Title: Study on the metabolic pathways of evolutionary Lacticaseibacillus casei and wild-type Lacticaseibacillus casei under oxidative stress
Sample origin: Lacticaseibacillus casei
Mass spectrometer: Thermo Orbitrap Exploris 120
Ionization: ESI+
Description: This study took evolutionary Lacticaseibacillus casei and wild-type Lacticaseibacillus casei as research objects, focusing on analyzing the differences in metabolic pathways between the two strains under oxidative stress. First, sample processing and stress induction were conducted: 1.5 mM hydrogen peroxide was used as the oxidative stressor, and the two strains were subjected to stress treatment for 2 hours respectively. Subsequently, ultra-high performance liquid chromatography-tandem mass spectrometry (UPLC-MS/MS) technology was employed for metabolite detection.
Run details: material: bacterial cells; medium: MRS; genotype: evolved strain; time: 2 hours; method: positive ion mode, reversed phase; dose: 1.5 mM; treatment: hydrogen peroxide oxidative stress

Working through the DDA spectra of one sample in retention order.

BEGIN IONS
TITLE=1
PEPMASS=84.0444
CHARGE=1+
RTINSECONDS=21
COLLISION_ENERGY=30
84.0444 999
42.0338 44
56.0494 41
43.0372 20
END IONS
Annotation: The ion is C4H6NO+. May be an in-source fragment.
Fragment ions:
  42.0338: C2H4N+ (C2H2O lost)
  56.0494: C3H6N+ (CO lost)
  84.0444: precursor

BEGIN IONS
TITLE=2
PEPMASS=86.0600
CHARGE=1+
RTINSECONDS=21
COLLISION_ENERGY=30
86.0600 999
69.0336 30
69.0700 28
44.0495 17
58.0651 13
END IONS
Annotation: Ion C4H8NO+, likely [M+H]+ of C4H7NO; structure open.
Fragment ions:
  44.0495: C2H6N+ (C2H2O lost)
  58.0651: C3H8N+ (CO lost)
  69.0336: C4H5O+ (NH3 lost)
  86.0600: precursor

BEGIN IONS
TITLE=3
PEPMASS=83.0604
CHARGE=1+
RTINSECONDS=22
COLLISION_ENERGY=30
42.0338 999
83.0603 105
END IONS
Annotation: The ion is C4H7N2+.
Fragment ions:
  42.0338: C2H4N+ (C2H3N lost)
  83.0603: precursor

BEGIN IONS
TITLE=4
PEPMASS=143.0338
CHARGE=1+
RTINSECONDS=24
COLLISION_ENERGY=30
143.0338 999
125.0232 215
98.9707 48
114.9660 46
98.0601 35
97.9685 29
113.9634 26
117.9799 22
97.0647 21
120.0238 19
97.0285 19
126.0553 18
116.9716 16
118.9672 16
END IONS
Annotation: Ion C6H7O4+, likely [M+H]+ of C6H6O4; structure open.
Fragment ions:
  97.0285: C5H5O2+ (CH2O2 lost)
  125.0232: C6H5O3+ (H2O lost)
  143.0338: precursor

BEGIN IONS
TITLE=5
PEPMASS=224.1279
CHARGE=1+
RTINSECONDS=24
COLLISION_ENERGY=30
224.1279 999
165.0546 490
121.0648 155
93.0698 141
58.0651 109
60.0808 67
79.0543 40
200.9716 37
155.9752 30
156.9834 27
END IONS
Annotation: The ion is C12H18NO3+.
Fragment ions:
  58.0651: C3H8N+
  60.0808: C3H10N+
  79.0543: C6H7+
  93.0698: C7H9+
  121.0648: C8H9O+
  165.0546: C9H9O3+ (C3H9N lost)
  224.1279: precursor

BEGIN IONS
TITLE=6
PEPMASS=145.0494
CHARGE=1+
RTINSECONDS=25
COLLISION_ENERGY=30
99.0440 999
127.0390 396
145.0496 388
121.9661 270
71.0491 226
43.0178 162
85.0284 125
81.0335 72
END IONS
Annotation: The ion is C6H9O4+.
Fragment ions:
  43.0178: C2H3O+
  71.0491: C4H7O+ (C2H2O3 lost)
  81.0335: C5H5O+ (CH2O2 + H2O lost)
  85.0284: C4H5O2+ (C2H4O2 lost)
  99.0440: C5H7O2+ (CH2O2 lost)
  127.0390: C6H7O3+ (H2O lost)
  145.0496: precursor

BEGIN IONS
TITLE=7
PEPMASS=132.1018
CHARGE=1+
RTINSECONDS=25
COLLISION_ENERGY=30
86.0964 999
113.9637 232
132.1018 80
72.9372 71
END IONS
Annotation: Ion C6H14NO2+, likely [M+H]+ of C6H13NO2; structure open. Class: Carboxylic acids and derivatives.
Fragment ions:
  86.0964: C5H12N+ (CH2O2 lost)
  132.1018: precursor
Candidates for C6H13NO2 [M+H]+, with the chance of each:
  Leucine, CC(C)CC(N)C(=O)O, p=0.29
  Isoleucine, CCC(C)C(N)C(=O)O, p=0.12
  Norleucine, CCCCC(N)C(=O)O, p=0.05
  other, p=0.54

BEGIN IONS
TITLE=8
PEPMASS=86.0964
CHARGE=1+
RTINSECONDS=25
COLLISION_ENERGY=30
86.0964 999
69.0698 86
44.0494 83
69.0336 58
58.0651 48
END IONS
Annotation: The ion is C5H12N+.
Fragment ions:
  44.0494: C2H6N+ (C3H6 lost)
  58.0651: C3H8N+ (C2H4 lost)
  69.0698: C5H9+ (NH3 lost)
  86.0964: precursor
Candidates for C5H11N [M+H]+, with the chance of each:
  2-ethyl-3-methylaziridine, CCC1NC1C, p=0.42
  Piperidine, C1CCNCC1, p=0.10
  3-methylbut-1-en-1-amine, CC(C)C=CN, p=0.05
  other, p=0.43

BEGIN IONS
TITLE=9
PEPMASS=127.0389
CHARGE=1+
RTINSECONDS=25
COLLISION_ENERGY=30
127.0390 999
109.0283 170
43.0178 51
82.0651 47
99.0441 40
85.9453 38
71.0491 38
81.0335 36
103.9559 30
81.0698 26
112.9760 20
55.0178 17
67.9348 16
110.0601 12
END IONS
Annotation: The ion is C6H7O3+.
Fragment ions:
  43.0178: C2H3O+ (C4H4O2 lost)
  55.0178: C3H3O+ (C3H4O2 lost)
  71.0491: C4H7O+ (C2O2 lost)
  81.0335: C5H5O+ (CH2O2 lost)
  99.0441: C5H7O2+ (CO lost)
  109.0283: C6H5O2+ (H2O lost)
  127.0390: precursor

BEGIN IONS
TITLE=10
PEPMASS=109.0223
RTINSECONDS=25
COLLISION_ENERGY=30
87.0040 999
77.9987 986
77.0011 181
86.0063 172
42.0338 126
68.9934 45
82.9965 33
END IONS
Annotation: Not annotated.

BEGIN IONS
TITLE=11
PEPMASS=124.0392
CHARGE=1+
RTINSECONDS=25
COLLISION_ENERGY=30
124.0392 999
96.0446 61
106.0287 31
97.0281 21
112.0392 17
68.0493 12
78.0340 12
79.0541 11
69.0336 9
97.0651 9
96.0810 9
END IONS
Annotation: Ion C6H6NO2+, likely [M+H]+ of C6H5NO2; structure open.
Fragment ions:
  68.0493: C4H6N+ (C2O2 lost)
  69.0336: C4H5O+ (C2HNO lost)
  78.0340: C5H4N+ (CH2O2 lost)
  96.0446: C5H6NO+ (CO lost)
  97.0281: C5H5O2+ (HCN lost)
  106.0287: C6H4NO+ (H2O lost)
  124.0392: precursor

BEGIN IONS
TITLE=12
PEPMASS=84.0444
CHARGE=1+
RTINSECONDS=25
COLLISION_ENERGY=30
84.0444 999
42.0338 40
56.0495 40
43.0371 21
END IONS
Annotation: The ion is C4H6NO+. May be an in-source fragment.
Fragment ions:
  42.0338: C2H4N+ (C2H2O lost)
  56.0495: C3H6N+ (CO lost)
  84.0444: precursor
